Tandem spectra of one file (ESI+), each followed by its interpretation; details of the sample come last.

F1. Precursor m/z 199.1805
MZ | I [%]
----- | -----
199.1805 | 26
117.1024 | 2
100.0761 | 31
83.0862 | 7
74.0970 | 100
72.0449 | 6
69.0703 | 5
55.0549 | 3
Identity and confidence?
Ion C11H23N2O+, likely [M+H]+ of C11H22N2O; structure open. Likely class: Organic carbonic acids and derivatives. It comes off at 4 s.
Annotated peaks: 199.1805 precursor | 100.0761 C5H10NO+ (loss of C6H13N) | 83.0862 C6H11+ | 74.0970 C4H12N+ | 72.0449 C3H6NO+ | 69.0703 C5H9+
Structure candidates for C11H22N2O [M+H]+, most likely first: 3-cyclohexyl-1,1-diethylurea, CCN(CC)C(=O)NC1CCCCC1 20% | not listed 80%

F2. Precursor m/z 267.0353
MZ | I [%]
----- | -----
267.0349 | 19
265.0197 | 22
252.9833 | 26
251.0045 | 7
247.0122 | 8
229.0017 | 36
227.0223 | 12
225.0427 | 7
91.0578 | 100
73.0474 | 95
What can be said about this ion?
Unassigned. It comes off at 4 s.

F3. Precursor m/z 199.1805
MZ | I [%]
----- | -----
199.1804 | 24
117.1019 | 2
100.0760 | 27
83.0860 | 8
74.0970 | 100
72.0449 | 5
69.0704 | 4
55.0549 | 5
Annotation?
Ion C11H23N2O+, likely [M+H]+ of C11H22N2O; structure open. Likely class: Organic carbonic acids and derivatives. It comes off at 9 s.
Annotated peaks: 199.1804 precursor | 100.0760 C5H10NO+ (loss of C6H13N) | 83.0860 C6H11+ | 74.0970 C4H12N+ | 72.0449 C3H6NO+ | 55.0549 C4H7+
Structure candidates for C11H22N2O [M+H]+, most likely first: 3-cyclohexyl-1,1-diethylurea, CCN(CC)C(=O)NC1CCCCC1 20% | not listed 80%

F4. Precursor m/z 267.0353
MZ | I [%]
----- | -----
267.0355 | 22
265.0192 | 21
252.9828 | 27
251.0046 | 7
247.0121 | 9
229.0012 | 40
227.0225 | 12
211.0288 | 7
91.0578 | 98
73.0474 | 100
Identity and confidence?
Unknown. It comes off at 10 s.

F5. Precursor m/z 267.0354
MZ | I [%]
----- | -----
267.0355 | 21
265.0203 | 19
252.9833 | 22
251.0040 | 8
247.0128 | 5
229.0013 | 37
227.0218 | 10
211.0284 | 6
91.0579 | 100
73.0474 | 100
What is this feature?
Not annotated. It comes off at 15 s.

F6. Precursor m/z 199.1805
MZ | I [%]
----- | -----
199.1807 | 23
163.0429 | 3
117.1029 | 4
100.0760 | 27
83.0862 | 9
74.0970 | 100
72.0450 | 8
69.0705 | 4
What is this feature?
Ion C11H23N2O+, likely [M+H]+ of C11H22N2O; structure open. It comes off at 15 s.
Annotated peaks: 199.1807 precursor | 100.0760 C5H10NO+ (loss of C6H13N) | 83.0862 C6H11+ | 74.0970 C4H12N+ | 72.0450 C3H6NO+ | 69.0705 C5H9+
Structure candidates for C11H22N2O [M+H]+, most likely first: 3-cyclohexyl-1,1-diethylurea, CCN(CC)C(=O)NC1CCCCC1 20% | not listed 80%

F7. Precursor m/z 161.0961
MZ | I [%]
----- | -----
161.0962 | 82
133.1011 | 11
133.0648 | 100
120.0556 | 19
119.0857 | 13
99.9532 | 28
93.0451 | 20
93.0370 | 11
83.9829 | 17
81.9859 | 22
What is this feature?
The ion is C11H13O+. It comes off at 17 s.
Annotated peaks: 161.0962 precursor | 133.1011 C10H13+ (loss of CO) | 133.0648 C9H9O+ (loss of C2H4) | 119.0857 C9H11+ (loss of C2H2O)

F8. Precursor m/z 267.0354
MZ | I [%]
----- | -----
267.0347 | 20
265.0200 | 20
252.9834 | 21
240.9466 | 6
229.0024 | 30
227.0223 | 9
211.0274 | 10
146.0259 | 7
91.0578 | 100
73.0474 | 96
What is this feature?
Unassigned. It comes off at 20 s.

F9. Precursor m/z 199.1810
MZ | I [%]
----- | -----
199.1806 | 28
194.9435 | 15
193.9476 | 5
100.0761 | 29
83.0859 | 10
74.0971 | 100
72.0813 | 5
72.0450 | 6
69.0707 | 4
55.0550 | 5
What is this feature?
Ion C11H23N2O+, likely [M+H]+ of C11H22N2O; structure open. Likely class: Organic carbonic acids and derivatives. It comes off at 21 s.
Annotated peaks: 199.1806 precursor | 100.0761 C5H10NO+ (loss of C6H13N) | 83.0859 C6H11+ | 74.0971 C4H12N+ | 72.0813 C4H10N+ | 72.0450 C3H6NO+ | 69.0707 C5H9+ | 55.0550 C4H7+
Structure candidates for C11H22N2O [M+H]+, most likely first: 3-cyclohexyl-1,1-diethylurea, CCN(CC)C(=O)NC1CCCCC1 20% | not listed 80%

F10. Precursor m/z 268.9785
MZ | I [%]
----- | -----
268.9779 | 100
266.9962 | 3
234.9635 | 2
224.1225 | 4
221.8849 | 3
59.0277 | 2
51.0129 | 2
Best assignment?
Not annotated. It comes off at 24 s.

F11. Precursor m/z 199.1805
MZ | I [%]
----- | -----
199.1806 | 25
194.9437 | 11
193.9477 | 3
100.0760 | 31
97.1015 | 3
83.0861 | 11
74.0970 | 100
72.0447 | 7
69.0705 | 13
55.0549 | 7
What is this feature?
Ion C11H23N2O+, likely [M+H]+ of C11H22N2O; structure open. Likely class: Organic carbonic acids and derivatives. It comes off at 27 s.
Annotated peaks: 199.1806 precursor | 100.0760 C5H10NO+ (loss of C6H13N) | 83.0861 C6H11+ | 74.0970 C4H12N+ | 72.0447 C3H6NO+ | 69.0705 C5H9+ | 55.0549 C4H7+
Structure candidates for C11H22N2O [M+H]+, most likely first: 3-cyclohexyl-1,1-diethylurea, CCN(CC)C(=O)NC1CCCCC1 20% | not listed 80%

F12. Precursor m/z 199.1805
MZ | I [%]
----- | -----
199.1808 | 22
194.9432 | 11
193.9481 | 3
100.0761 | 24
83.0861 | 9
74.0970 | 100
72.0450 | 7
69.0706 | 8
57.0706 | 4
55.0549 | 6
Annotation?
Ion C11H23N2O+, likely [M+H]+ of C11H22N2O; structure open. It comes off at 32 s.
Annotated peaks: 199.1808 precursor | 100.0761 C5H10NO+ (loss of C6H13N) | 83.0861 C6H11+ | 74.0970 C4H12N+ | 72.0450 C3H6NO+ | 69.0706 C5H9+ | 55.0549 C4H7+
Structure candidates for C11H22N2O [M+H]+, most likely first: 3-cyclohexyl-1,1-diethylurea, CCN(CC)C(=O)NC1CCCCC1 20% | not listed 80%

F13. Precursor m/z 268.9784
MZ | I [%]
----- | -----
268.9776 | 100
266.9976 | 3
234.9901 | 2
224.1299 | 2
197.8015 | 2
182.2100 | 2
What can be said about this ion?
No annotation. It comes off at 36 s.

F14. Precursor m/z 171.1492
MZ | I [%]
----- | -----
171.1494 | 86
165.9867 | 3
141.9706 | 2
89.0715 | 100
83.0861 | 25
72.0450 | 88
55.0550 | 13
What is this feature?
Ion C9H19N2O+, likely [M+H]+ of C9H18N2O; structure open. It comes off at 36 s.
Annotated peaks: 171.1494 precursor | 89.0715 C3H9N2O+ (loss of C6H10) | 83.0861 C6H11+ (loss of C3H8N2O) | 72.0450 C3H6NO+ (loss of C6H13N) | 55.0550 C4H7+
Structure candidates for C9H18N2O [M+H]+, most likely first: 3-Cyclohexyl-1,1-dimethylurea, CN(C)C(=O)NC1CCCCC1 28% | not listed 72%

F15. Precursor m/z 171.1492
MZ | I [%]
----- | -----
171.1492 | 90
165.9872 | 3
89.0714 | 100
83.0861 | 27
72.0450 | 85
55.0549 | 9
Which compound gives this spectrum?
Ion C9H19N2O+, likely [M+H]+ of C9H18N2O; structure open. It comes off at 41 s.
Annotated peaks: 171.1492 precursor | 89.0714 C3H9N2O+ (loss of C6H10) | 83.0861 C6H11+ (loss of C3H8N2O) | 72.0450 C3H6NO+ (loss of C6H13N) | 55.0549 C4H7+
Structure candidates for C9H18N2O [M+H]+, most likely first: 3-Cyclohexyl-1,1-dimethylurea, CN(C)C(=O)NC1CCCCC1 28% | not listed 72%

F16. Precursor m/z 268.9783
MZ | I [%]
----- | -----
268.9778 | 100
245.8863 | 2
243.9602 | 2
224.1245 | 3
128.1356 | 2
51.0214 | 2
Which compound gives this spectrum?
No confident match or formula. It comes off at 41 s.

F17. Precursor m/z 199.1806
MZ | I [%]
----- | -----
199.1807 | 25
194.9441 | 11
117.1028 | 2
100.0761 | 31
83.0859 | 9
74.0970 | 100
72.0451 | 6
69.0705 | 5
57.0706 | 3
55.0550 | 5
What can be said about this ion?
Ion C11H23N2O+, likely [M+H]+ of C11H22N2O; structure open. It comes off at 43 s.
Annotated peaks: 199.1807 precursor | 100.0761 C5H10NO+ (loss of C6H13N) | 83.0859 C6H11+ | 74.0970 C4H12N+ | 72.0451 C3H6NO+ | 69.0705 C5H9+ | 55.0550 C4H7+
Structure candidates for C11H22N2O [M+H]+, most likely first: 3-cyclohexyl-1,1-diethylurea, CCN(CC)C(=O)NC1CCCCC1 20% | not listed 80%

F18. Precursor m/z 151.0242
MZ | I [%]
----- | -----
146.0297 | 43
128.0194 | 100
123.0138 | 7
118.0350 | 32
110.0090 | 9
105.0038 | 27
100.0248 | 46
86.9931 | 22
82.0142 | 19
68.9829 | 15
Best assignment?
Not annotated. It comes off at 50 s.

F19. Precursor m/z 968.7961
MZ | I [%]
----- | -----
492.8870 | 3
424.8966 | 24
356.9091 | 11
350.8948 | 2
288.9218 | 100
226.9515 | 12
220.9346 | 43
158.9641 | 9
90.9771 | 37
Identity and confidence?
No confident match or formula. It comes off at 52 s.

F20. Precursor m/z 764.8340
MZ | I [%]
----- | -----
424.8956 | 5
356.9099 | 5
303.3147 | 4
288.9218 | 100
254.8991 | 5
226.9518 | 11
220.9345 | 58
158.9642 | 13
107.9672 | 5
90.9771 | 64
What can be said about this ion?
Unassigned. It comes off at 55 s.

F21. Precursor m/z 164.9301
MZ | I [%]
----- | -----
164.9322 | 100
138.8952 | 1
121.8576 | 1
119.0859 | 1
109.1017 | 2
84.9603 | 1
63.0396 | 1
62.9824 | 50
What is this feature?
Unassigned. It comes off at 56 s.

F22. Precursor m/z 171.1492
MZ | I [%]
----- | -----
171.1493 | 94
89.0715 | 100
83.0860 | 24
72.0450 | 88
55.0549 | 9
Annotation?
Ion C9H19N2O+, likely [M+H]+ of C9H18N2O; structure open. It comes off at 57 s.
Annotated peaks: 171.1493 precursor | 89.0715 C3H9N2O+ (loss of C6H10) | 83.0860 C6H11+ (loss of C3H8N2O) | 72.0450 C3H6NO+ (loss of C6H13N) | 55.0549 C4H7+
Structure candidates for C9H18N2O [M+H]+, most likely first: 3-Cyclohexyl-1,1-dimethylurea, CN(C)C(=O)NC1CCCCC1 28% | not listed 72%

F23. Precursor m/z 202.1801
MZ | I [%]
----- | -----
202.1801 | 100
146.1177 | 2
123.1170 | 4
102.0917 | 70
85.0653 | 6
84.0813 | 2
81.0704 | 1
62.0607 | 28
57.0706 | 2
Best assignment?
Putatively 4-Hydroxy-1-(2-hydroxyethyl)-2,2,6,6-tetramethylpiperidine (C11H23NO2, [M+H]+): CC1(C)CC(O)CC(C)(C)N1CCO. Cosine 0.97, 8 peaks. It comes off at 57 s.
Annotated peaks: 202.1801 precursor | 146.1177 C7H16NO2+ (loss of C4H8) | 123.1170 C9H15+ (loss of C2H9NO2) | 102.0917 C5H12NO+ | 85.0653 C5H9O+ | 84.0813 C5H10N+ tetrahydropyridinium (piperidine type) | 81.0704 C6H9+ | 62.0607 C2H8NO+

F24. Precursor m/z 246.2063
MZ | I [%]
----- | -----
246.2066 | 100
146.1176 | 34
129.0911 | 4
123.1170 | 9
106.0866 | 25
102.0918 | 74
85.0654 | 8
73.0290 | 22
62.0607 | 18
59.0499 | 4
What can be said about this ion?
The ion is C13H28NO3+. It comes off at 57 s.
Annotated peaks: 246.2066 precursor | 146.1176 C7H16NO2+ | 129.0911 C7H13O2+ | 123.1170 C9H15+ | 106.0866 C4H12NO2+ | 102.0918 C5H12NO+ | 85.0654 C5H9O+ | 73.0290 C3H5O2+ | 62.0607 C2H8NO+ | 59.0499 C3H7O+

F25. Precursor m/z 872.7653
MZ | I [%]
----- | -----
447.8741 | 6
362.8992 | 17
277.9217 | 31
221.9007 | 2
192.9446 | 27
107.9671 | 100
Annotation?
No confident match or formula. It comes off at 58 s.

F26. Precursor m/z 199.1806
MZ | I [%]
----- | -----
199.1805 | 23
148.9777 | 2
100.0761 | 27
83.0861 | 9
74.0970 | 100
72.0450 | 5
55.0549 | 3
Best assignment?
Ion C11H23N2O+, likely [M+H]+ of C11H22N2O; structure open. It comes off at 59 s.
Annotated peaks: 199.1805 precursor | 100.0761 C5H10NO+ (loss of C6H13N) | 83.0861 C6H11+ | 74.0970 C4H12N+ | 72.0450 C3H6NO+
Structure candidates for C11H22N2O [M+H]+, most likely first: 3-cyclohexyl-1,1-diethylurea, CCN(CC)C(=O)NC1CCCCC1 20% | not listed 80%

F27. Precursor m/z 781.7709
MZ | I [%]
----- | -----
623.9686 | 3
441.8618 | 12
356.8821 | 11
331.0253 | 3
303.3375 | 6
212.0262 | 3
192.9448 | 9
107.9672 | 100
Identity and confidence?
Unknown. It comes off at 59 s.

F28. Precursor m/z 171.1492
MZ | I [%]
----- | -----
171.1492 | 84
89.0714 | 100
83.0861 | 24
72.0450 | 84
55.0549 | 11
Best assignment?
Ion C9H19N2O+, likely [M+H]+ of C9H18N2O; structure open. It comes off at 62 s.
Annotated peaks: 171.1492 precursor | 89.0714 C3H9N2O+ (loss of C6H10) | 83.0861 C6H11+ (loss of C3H8N2O) | 72.0450 C3H6NO+ (loss of C6H13N) | 55.0549 C4H7+
Structure candidates for C9H18N2O [M+H]+, most likely first: 3-Cyclohexyl-1,1-dimethylurea, CN(C)C(=O)NC1CCCCC1 28% | not listed 72%

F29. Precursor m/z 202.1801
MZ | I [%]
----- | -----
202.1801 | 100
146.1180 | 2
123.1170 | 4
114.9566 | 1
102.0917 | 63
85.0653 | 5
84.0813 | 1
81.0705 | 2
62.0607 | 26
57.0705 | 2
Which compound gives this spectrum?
Putatively 4-Hydroxy-1-(2-hydroxyethyl)-2,2,6,6-tetramethylpiperidine (C11H23NO2, [M+H]+): CC1(C)CC(O)CC(C)(C)N1CCO Isomers are not excluded. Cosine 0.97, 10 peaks. It comes off at 63 s.
Annotated peaks: 202.1801 precursor | 146.1180 C7H16NO2+ (loss of C4H8) | 123.1170 C9H15+ (loss of C2H9NO2) | 102.0917 C5H12NO+ | 85.0653 C5H9O+ | 84.0813 C5H10N+ tetrahydropyridinium (piperidine type) | 81.0705 C6H9+ | 62.0607 C2H8NO+

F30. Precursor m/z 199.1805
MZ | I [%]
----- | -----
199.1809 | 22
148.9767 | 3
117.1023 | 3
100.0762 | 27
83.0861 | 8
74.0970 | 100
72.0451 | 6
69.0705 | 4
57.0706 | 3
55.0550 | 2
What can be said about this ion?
Ion C11H23N2O+, likely [M+H]+ of C11H22N2O; structure open. Likely class: Organic carbonic acids and derivatives. It comes off at 65 s.
Annotated peaks: 199.1809 precursor | 100.0762 C5H10NO+ (loss of C6H13N) | 83.0861 C6H11+ | 74.0970 C4H12N+ | 72.0451 C3H6NO+
Structure candidates for C11H22N2O [M+H]+, most likely first: 3-cyclohexyl-1,1-diethylurea, CCN(CC)C(=O)NC1CCCCC1 20% | not listed 80%

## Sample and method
MS platform: Q Exactive HF
Method: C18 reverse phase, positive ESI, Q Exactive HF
Run type: medium control
Dataset: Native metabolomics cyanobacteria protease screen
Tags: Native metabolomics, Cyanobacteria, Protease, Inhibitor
